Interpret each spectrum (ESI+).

Scan(title="S1", precursor_mz=261.1243, charge="1+", peaks=[(91.0551, 3), (98.0609, 17, "C5H8NO+"), (107.0499, 26, "C7H7O+ hydroxybenzyl"), (113.0716, 4, "C5H9N2O+"), (119.0498, 3, "C8H7O+"), (136.0762, 100, "C8H10NO+ tyrosine immonium"), (147.0446, 6, "C9H7O2+"), (154.0742, 7), (155.0821, 16, "C7H11N2O2+ (piece *C1N=C(O)C2CCCN2C1=O)"), (181.0977, 2), (188.1078, 3, "C12H14NO+"), (233.1293, 11, "C13H17N2O2+"), (261.1243, 100, "C14H17N2O3+ (precursor)")])
Call: Level 2: cyclo(tyrosyl-prolyl) | C14H16N2O3 | [M+H]+ | C1CCC2C(O)=NC(Cc3ccc(O)cc3)C(=O)N12. Class: Organic acids and derivatives > Carboxylic acids and derivatives. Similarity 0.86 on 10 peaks. tR 2 s.

Scan(title="S2", precursor_mz=245.0961, charge="1+", peaks=[(98.0610, 3), (120.0815, 13, "C8H10N+"), (125.0717, 8, "C6H9N2O+"), (153.1028, 2), (154.0746, 2), (181.0979, 100, "C9H13N2O2+"), (217.1345, 2), (227.0857, 2), (245.0965, 6, "C10H17N2O3S+ (precursor)")])
Call: Ion C10H17N2O3S+, likely [M+H]+ of C10H16N2O3S; structure open. Likely class: Carboxylic acids and derivatives. (p = 0.97). tR 3 s.
Chance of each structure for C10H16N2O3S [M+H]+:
Cyclo(L-Pro-OMet), C[S+]([O-])CCC1NC(=O)C2CCCN2C1=O: 0.36
none of these: 0.64

Scan(title="S3", precursor_mz=161.0829, charge="1+", peaks=[(79.0300, 10, "C4H3N2+"), (92.0504, 11, "C6H6N+"), (93.0456, 57, "C5H5N2+"), (94.0405, 4, "C4H4N3+"), (95.0612, 14, "C5H7N2+"), (96.0453, 20), (105.0710, 6), (107.0612, 4, "C6H7N2+"), (108.0563, 5, "C5H6N3+"), (111.0561, 8), (118.0662, 15), (119.0610, 16, "C7H7N2+"), (120.0563, 81, "C6H6N3+"), (121.0641, 25, "C6H7N3+•"), (134.0719, 13, "C7H8N3+"), (144.0451, 9), (144.0555, 4, "C8H6N3+"), (161.0829, 100, "C8H9N4+ (precursor)")])
Call: Composition C8H9N4+; not identified further. (p = 1.00). tR 5 s.

Scan(title="S4", precursor_mz=261.1242, charge="1+", peaks=[(91.0551, 3), (98.0609, 17, "C5H8NO+"), (107.0499, 26, "C7H7O+ hydroxybenzyl"), (113.0717, 4, "C5H9N2O+"), (119.0499, 3, "C8H7O+"), (136.0763, 93, "C8H10NO+ tyrosine immonium"), (147.0446, 6, "C9H7O2+"), (153.0663, 1), (154.0743, 7), (155.0821, 16, "C7H11N2O2+ (piece *C1N=C(O)C2CCCN2C1=O)"), (181.0975, 1), (188.1080, 3, "C12H14NO+"), (233.1293, 10, "C13H17N2O2+"), (261.1243, 100, "C14H17N2O3+ (precursor)")])
Call: [M+H]+, C14H16N2O3, O=C1C(Cc2ccc(O)cc2)N=C(O)C2CCCN12, cyclo(tyrosyl-prolyl) [level 2]. Belongs to Carboxylic acids and derivatives. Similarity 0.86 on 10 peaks. tR 9 s.

Scan(title="S5", precursor_mz=161.0828, charge="1+", peaks=[(79.0299, 11, "C4H3N2+"), (92.0504, 8, "C6H6N+"), (93.0456, 54, "C5H5N2+"), (94.0408, 4, "C4H4N3+"), (94.0534, 4), (95.0613, 18, "C5H7N2+"), (96.0453, 22), (107.0611, 5, "C6H7N2+"), (108.0563, 6, "C5H6N3+"), (111.0561, 10), (118.0658, 10), (119.0612, 17, "C7H7N2+"), (120.0563, 86, "C6H6N3+"), (121.0641, 28, "C6H7N3+•"), (134.0720, 16, "C7H8N3+"), (136.0511, 5), (144.0449, 7), (161.0829, 100, "C8H9N4+ (precursor)")])
Call: Composition C8H9N4+; not identified further. (p = 1.00). tR 12 s.

Scan(title="S6", precursor_mz=261.1243, charge="1+", peaks=[(91.0551, 3), (98.0609, 18, "C5H8NO+"), (107.0499, 26, "C7H7O+ hydroxybenzyl"), (113.0718, 4, "C5H9N2O+"), (119.0499, 4, "C8H7O+"), (136.0763, 98, "C8H10NO+ tyrosine immonium"), (147.0447, 5, "C9H7O2+"), (154.0743, 6), (155.0821, 15, "C7H11N2O2+ (piece *C1N=C(O)C2CCCN2C1=O)"), (181.0980, 2), (188.1079, 3, "C12H14NO+"), (233.1294, 11, "C13H17N2O2+"), (261.1243, 100, "C14H17N2O3+ (precursor)")])
Call: [M+H]+ of cyclo(tyrosyl-prolyl) (C14H16N2O3); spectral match. O=C1C(Cc2ccc(O)cc2)N=C(O)C2CCCN12. Compound class: Carboxylic acids and derivatives. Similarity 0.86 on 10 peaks. tR 17 s.

Scan(title="S7", precursor_mz=245.0963, charge="1+", peaks=[(98.0609, 3), (120.0815, 13, "C8H10N+"), (125.0716, 9, "C6H9N2O+"), (153.0663, 1), (153.1032, 2), (154.0746, 2), (181.0979, 100, "C9H13N2O2+"), (217.1342, 2), (227.0861, 2), (245.0966, 6, "C10H17N2O3S+ (precursor)")])
Call: Ion C10H17N2O3S+, likely [M+H]+ of C10H16N2O3S; structure open. Likely class: Carboxylic acids and derivatives. (p = 0.97). tR 17 s.
Chance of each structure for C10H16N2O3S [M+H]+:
Cyclo(L-Pro-OMet), C[S+]([O-])CCC1NC(=O)C2CCCN2C1=O: 0.36
none of these: 0.64

Scan(title="S8", precursor_mz=161.0828, charge="1+", peaks=[(79.0301, 12, "C4H3N2+"), (92.0503, 10, "C6H6N+"), (93.0456, 59, "C5H5N2+"), (95.0612, 19, "C5H7N2+"), (96.0453, 21), (107.0612, 5, "C6H7N2+"), (108.0563, 7, "C5H6N3+"), (110.0608, 4), (111.0560, 9), (118.0658, 8), (119.0611, 18, "C7H7N2+"), (120.0564, 90, "C6H6N3+"), (121.0642, 26, "C6H7N3+•"), (134.0720, 19, "C7H8N3+"), (136.0513, 4), (144.0453, 4), (144.0566, 3), (161.0829, 100, "C8H9N4+ (precursor)")])
Call: Composition C8H9N4+; not identified further. (p = 1.00). tR 19 s.

Scan(title="S9", precursor_mz=261.1242, charge="1+", peaks=[(91.0551, 3), (98.0609, 15, "C5H8NO+"), (107.0499, 24, "C7H7O+ hydroxybenzyl"), (113.0717, 4, "C5H9N2O+"), (119.0498, 3, "C8H7O+"), (136.0763, 90, "C8H10NO+ tyrosine immonium"), (147.0446, 6, "C9H7O2+"), (154.0743, 6), (155.0821, 15, "C7H11N2O2+ (piece *C1N=C(O)C2CCCN2C1=O)"), (181.0978, 1), (188.1077, 3, "C12H14NO+"), (216.1030, 1), (233.1293, 10, "C13H17N2O2+"), (261.1243, 100, "C14H17N2O3+ (precursor)")])
Call: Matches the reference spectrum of cyclo(tyrosyl-prolyl). Formula C14H16N2O3, ion [M+H]+, structure O=C1C(Cc2ccc(O)cc2)N=C(O)C2CCCN12. Stereochemistry is not determined. Class: Carboxylic acids and derivatives. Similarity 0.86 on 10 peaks. tR 24 s.

Scan(title="S10", precursor_mz=245.0967, charge="1+", peaks=[(98.0607, 2), (120.0816, 14, "C8H10N+"), (125.0717, 7, "C6H9N2O+"), (153.0665, 2), (153.1029, 2), (154.0742, 2), (181.0979, 100, "C9H13N2O2+"), (217.1339, 2), (227.0853, 2), (245.0965, 6, "C10H17N2O3S+ (precursor)")])
Call: Ion C10H17N2O3S+, likely [M+H]+ of C10H16N2O3S; structure open. Likely class: Carboxylic acids and derivatives. (p = 0.97). tR 24 s.
Chance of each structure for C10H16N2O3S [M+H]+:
Cyclo(L-Pro-OMet), C[S+]([O-])CCC1NC(=O)C2CCCN2C1=O: 0.36
none of these: 0.64

Scan(title="S11", precursor_mz=261.1241, charge="1+", peaks=[(91.0552, 2), (98.0609, 18, "C5H8NO+"), (99.0925, 1), (107.0499, 25, "C7H7O+"), (111.0924, 13), (113.0716, 4, "C5H9N2O+"), (115.0873, 1), (119.0499, 4, "C8H7O+"), (136.0763, 96, "C8H10NO+"), (147.0445, 5, "C9H7O2+"), (151.0872, 2), (154.0742, 6), (155.0820, 17, "C7H11N2O2+"), (181.0973, 1), (188.1078, 3, "C12H14NO+"), (233.1293, 10, "C13H17N2O2+"), (237.9093, 2), (261.1241, 100, "C14H17N2O3+ (precursor)")])
Call: Tentative: cyclo(tyrosyl-prolyl) (C14H16N2O3, [M+H]+), C1(=O)C(Cc2ccc(O)cc2)N=C(O)C2CCCN12, or a close isomer. (Organic acids and derivatives / Carboxylic acids and derivatives). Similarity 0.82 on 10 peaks. tR 31 s.

Scan(title="S12", precursor_mz=205.0978, charge="1+", peaks=[(81.0457, 4, "C4H5N2+"), (90.9776, 4), (102.0920, 7), (103.0956, 7), (120.0812, 9, "C8H10N+"), (128.9516, 9), (130.0657, 12, "C9H8N+"), (132.0815, 8, "C9H10N+"), (146.9616, 4), (158.0607, 46, "C10H8NO+"), (159.0920, 4, "C10H11N2+"), (160.0762, 100, "C10H10NO+"), (176.0711, 7, "C10H10NO2+"), (177.1026, 19, "C10H13N2O+"), (187.0853, 18), (187.0998, 6), (188.0840, 16), (205.0948, 45)])
Call: Ion C11H13N2O2+, likely [M+H]+ of C11H12N2O2; structure open. (p = 0.70). tR 31 s.

Scan(title="S13", precursor_mz=385.3439, charge="1+", peaks=[(84.0816, 3, "C5H10N+"), (102.0922, 23, "C5H12NO+"), (128.1076, 3, "C7H14NO+"), (134.9218, 1), (145.1346, 2, "C7H17N2O+"), (161.9245, 1), (169.0404, 1), (184.1707, 17, "C11H22NO+"), (202.1817, 3, "C11H24NO2+"), (235.1203, 3), (245.2227, 2, "C13H29N2O2+"), (268.2536, 1), (276.1801, 1), (285.2542, 6, "C16H33N2O2+"), (297.0412, 1), (385.3441, 100, "C22H45N2O3+ (precursor)")])
Call: Ion C22H45N2O3+, likely [M+H]+ of C22H44N2O3; structure open. (p = 0.95). tR 33 s.

Scan(title="S14", precursor_mz=185.1292, charge="1+", peaks=[(82.0660, 5, "C5H8N+"), (84.0816, 3), (84.9606, 2), (99.0924, 23, "C5H11N2+"), (125.0717, 2), (125.1079, 25, "C7H13N2+"), (135.0922, 2), (137.0714, 1), (139.0871, 2), (139.1234, 1), (153.1028, 83, "C8H13N2O+"), (157.0977, 4, "C7H13N2O2+"), (167.0819, 2), (167.1185, 7, "C9H15N2O+"), (185.1291, 100, "C9H17N2O2+ (precursor)")])
Call: Composition C9H17N2O2+; not identified further. (p = 1.00). tR 35 s.

Scan(title="S15", precursor_mz=261.1242, charge="1+", peaks=[(98.0609, 16, "C5H8NO+"), (99.0925, 3), (107.0499, 25, "C7H7O+"), (111.0925, 3), (113.0717, 4, "C5H9N2O+"), (114.0670, 3), (119.0498, 3, "C8H7O+"), (136.0763, 94, "C8H10NO+"), (147.0447, 5, "C9H7O2+"), (151.0874, 3), (153.1027, 4), (154.0743, 6), (155.0821, 17, "C7H11N2O2+"), (179.0824, 6), (180.1266, 4), (188.1073, 3, "C12H14NO+"), (233.1295, 9, "C13H17N2O2+"), (261.1240, 100, "C14H17N2O3+ (precursor)")])
Call: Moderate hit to cyclo(tyrosyl-prolyl), c1cc(O)ccc1CC1N=C(O)C2CCCN2C1=O; C14H16N2O3 as [M+H]+. The formula is firmer than the structure. Belongs to Organic acids and derivatives > Carboxylic acids and derivatives. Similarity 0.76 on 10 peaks. tR 38 s.

Scan(title="S16", precursor_mz=199.1088, charge="1+", peaks=[(84.0453, 6, "C4H6NO+"), (97.0768, 13, "C5H9N2+"), (99.0924, 4), (122.0607, 6, "C7H8NO+"), (125.0716, 100, "C6H9N2O+"), (135.0923, 6, "C8H11N2+"), (139.0732, 22), (139.0868, 5, "C7H11N2O+"), (139.1234, 6), (149.1079, 2), (151.0870, 3), (153.1028, 63, "C8H13N2O+"), (153.1379, 2), (163.0872, 15, "C9H11N2O+"), (167.1185, 72), (171.1133, 5, "C8H15N2O2+"), (181.0978, 40, "C9H13N2O2+"), (199.1087, 78, "C9H15N2O3+ (precursor)")])
Call: Composition C9H15N2O3+; not identified further. (p = 0.99). tR 40 s.

Scan(title="S17", precursor_mz=211.1453, charge="1+", peaks=[(84.9606, 5), (86.0973, 16, "C5H12N+"), (98.0609, 4, "C5H8NO+"), (114.0919, 2, "C6H12NO+"), (134.0605, 7, "C8H8NO+"), (138.1285, 2, "C9H16N+"), (140.0711, 4, "C7H10NO2+"), (151.0872, 3, "C8H11N2O+"), (152.0712, 38, "C8H10NO2+"), (161.1078, 2, "C10H13N2+"), (165.1027, 2, "C9H13N2O+"), (179.1185, 15, "C10H15N2O+"), (183.1499, 5, "C10H19N2O+"), (188.0237, 3), (193.0976, 3), (193.1343, 5, "C11H17N2O+"), (201.0192, 4), (211.1448, 100, "C11H19N2O2+ (precursor)")])
Call: Composition C11H19N2O2+; not identified further. Likely class: Carboxylic acids and derivatives. May be an in-source fragment. (p = 1.00). tR 43 s.

Scan(title="S18", precursor_mz=199.1449, charge="1+", peaks=[(82.0661, 2), (97.0769, 1), (99.0925, 10, "C5H11N2+"), (101.0605, 2), (114.0557, 1), (125.0716, 14, "C6H9N2O+"), (128.0712, 2), (135.0922, 2), (139.1235, 10, "C8H15N2+"), (149.1080, 3), (151.0872, 3), (153.1028, 23, "C8H13N2O+"), (153.1384, 1), (163.0871, 2), (167.1185, 100, "C9H15N2O+"), (181.0978, 16), (181.1339, 7, "C10H17N2O+"), (199.1447, 72, "C10H19N2O2+ (precursor)")])
Call: Composition C10H19N2O2+; not identified further. (p = 0.99). tR 45 s.

Scan(title="S19", precursor_mz=195.1135, charge="1+", peaks=[(84.0816, 3, "C5H10N+"), (106.0659, 3, "C7H8N+"), (125.0716, 7, "C6H9N2O+"), (134.0607, 14, "C8H8NO+"), (135.0559, 8, "C7H7N2O+"), (135.0926, 3, "C8H11N2+"), (136.0767, 5, "C8H10NO+"), (139.0870, 2, "C7H11N2O+"), (149.1078, 10, "C9H13N2+"), (152.0951, 3), (153.0665, 2), (163.0872, 2, "C9H11N2O+"), (167.0825, 2, "C8H11N2O2+"), (167.1186, 5, "C9H15N2O+"), (177.0687, 2), (177.1029, 52, "C10H13N2O+"), (178.1232, 4), (195.1133, 100, "C10H15N2O2+ (precursor)")])
Call: Composition C10H15N2O2+; not identified further. (p = 0.98). tR 46 s.
Chance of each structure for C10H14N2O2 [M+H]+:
2-aminoethyl 2-(4-aminophenyl)acetate, NCCOC(=O)Cc1ccc(N)cc1: 0.08
Laccarin, CC(O)=C1C(O)=NC2C1=NCCC2C: 0.05
none of these: 0.87

Scan(title="S20", precursor_mz=216.1966, charge="1+", peaks=[(76.0766, 19, "C3H10NO+"), (81.0707, 1), (84.0816, 2, "C5H10N+"), (85.0656, 3, "C5H9O+"), (102.0920, 1), (116.1077, 52, "C6H14NO+"), (123.1175, 2, "C9H15+"), (142.1230, 1), (160.1338, 2), (193.0718, 1), (216.1965, 100, "C12H26NO2+ (precursor)")])
Call: Composition C12H26NO2+; not identified further. (p = 1.00). tR 47 s.

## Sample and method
Listed for the study as a whole: Epicoccum, Bacillus
Acquired on: Q Exactive
Study design: Crude extracts of fungal and bacterial strains isolated from citrus trees under high citrus greening (HLB) pressure were profiled by LC-MS. All strains inhibited Liberibacter crescens in vitro. The design has no replicated comparison groups.
Preparation in this study: Crude extracts of 1 L cultures grown for 1 week; analysed on a Q Exactive mass spectrometer.
Run details: material: crude extract of culture; time: 1 week
Data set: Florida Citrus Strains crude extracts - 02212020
Keywords: citrus
MassIVE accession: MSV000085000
